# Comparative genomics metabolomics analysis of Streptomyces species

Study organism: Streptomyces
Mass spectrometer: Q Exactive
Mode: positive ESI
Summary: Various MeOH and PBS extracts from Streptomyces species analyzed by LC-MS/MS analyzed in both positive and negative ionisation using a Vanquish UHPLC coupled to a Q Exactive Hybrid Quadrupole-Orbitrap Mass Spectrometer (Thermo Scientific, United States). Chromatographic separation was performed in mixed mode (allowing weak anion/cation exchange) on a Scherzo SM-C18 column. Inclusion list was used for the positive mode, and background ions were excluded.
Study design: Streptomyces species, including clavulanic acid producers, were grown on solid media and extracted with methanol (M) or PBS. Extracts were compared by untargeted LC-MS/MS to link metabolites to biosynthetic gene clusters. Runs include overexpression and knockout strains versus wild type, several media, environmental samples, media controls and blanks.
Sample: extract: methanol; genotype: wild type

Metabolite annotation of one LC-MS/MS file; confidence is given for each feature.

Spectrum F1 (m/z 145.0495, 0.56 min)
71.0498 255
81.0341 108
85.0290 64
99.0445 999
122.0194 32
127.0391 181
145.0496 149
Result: The ion is C6H9O4+. (p = 1.00)

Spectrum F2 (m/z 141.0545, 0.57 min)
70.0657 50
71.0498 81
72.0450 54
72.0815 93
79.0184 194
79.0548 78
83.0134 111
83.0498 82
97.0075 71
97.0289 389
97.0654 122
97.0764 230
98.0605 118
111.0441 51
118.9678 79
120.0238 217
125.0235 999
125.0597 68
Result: The ion is C7H9O3+. (p = 0.98)

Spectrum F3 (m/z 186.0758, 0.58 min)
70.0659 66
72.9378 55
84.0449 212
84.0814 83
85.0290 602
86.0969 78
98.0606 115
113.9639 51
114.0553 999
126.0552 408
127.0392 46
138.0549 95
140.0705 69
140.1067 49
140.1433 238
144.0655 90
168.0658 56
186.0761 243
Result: The ion is C8H12NO4+. (p = 1.00)

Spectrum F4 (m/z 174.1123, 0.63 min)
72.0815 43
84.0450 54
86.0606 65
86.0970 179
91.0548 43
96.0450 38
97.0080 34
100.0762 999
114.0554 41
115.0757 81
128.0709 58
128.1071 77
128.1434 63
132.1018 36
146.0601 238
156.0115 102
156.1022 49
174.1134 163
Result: C8H16NO3+; most likely C8H15NO3 as [M+H]+. No structure assigned. (p = 0.81)

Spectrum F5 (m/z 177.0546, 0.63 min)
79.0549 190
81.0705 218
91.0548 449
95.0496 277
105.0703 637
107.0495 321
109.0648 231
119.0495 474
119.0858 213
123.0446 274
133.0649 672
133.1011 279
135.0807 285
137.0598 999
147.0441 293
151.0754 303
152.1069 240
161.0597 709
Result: The ion is C10H9O3+. (p = 1.00)

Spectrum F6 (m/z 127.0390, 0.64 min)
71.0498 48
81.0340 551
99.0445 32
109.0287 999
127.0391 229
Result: The ion is C6H7O3+. (p = 1.00)

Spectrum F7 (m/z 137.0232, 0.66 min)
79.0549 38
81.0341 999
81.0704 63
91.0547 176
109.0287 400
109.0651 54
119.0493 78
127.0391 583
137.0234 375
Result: The ion is C7H5O3+. (p = 1.00)

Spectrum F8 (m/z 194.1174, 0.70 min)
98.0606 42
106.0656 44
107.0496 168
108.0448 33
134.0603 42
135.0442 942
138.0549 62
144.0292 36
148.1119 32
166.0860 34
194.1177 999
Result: The ion is C11H16NO2+. (p = 0.99)

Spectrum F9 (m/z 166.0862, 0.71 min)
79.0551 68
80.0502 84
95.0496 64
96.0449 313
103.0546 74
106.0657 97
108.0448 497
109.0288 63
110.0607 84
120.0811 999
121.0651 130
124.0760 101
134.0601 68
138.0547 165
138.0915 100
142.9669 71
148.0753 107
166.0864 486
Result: C9H12NO2+; most likely C9H11NO2 as [M+H]+. No structure assigned. (p = 0.95).
Ranked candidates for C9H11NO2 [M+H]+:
Phenylalanine, NC(Cc1ccccc1)C(=O)O, p=0.47
something else, p=0.53

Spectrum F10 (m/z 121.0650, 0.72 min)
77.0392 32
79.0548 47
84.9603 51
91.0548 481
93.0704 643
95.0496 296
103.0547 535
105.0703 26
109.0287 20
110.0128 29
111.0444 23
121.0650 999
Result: The ion is C8H9O+. (p = 1.00)

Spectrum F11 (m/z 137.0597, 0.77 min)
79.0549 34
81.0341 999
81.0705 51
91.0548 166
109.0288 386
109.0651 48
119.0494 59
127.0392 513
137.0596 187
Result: The ion is C8H9O2+. (p = 1.00)

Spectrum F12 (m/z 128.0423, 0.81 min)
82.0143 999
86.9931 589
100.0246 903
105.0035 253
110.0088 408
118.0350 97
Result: No confident match or formula.

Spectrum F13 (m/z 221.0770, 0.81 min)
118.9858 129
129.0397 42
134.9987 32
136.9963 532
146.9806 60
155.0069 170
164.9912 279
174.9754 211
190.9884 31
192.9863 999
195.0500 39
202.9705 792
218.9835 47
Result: No confident match or formula.

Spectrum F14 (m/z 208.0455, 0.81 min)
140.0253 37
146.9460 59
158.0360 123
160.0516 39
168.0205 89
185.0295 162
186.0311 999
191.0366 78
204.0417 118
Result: No annotation.

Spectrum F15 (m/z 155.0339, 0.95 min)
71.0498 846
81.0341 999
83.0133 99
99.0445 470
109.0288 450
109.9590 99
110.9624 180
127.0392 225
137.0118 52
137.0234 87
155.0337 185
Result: Neutral formula C7H6O4 ([M+H]+); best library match patulin, SMILES O=C1C=C2C(=CCOC2O)O1.

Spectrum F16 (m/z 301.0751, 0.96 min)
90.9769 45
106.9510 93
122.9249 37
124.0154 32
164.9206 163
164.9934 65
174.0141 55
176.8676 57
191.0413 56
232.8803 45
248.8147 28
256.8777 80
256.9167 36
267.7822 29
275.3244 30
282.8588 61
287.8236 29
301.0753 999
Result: Unassigned.

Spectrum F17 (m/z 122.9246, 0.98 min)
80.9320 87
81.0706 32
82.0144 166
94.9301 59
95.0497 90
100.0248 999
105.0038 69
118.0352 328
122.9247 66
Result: Not annotated.

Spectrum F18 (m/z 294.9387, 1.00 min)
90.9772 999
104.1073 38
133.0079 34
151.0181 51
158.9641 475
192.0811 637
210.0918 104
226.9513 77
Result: Unknown.

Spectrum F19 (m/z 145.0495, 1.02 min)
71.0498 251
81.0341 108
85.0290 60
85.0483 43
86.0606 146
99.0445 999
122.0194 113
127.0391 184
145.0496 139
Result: The ion is C6H9O4+. (p = 1.00)

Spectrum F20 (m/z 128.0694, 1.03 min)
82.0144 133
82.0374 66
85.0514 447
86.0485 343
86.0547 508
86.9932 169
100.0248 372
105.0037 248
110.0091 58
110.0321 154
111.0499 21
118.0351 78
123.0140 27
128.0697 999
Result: No annotation.
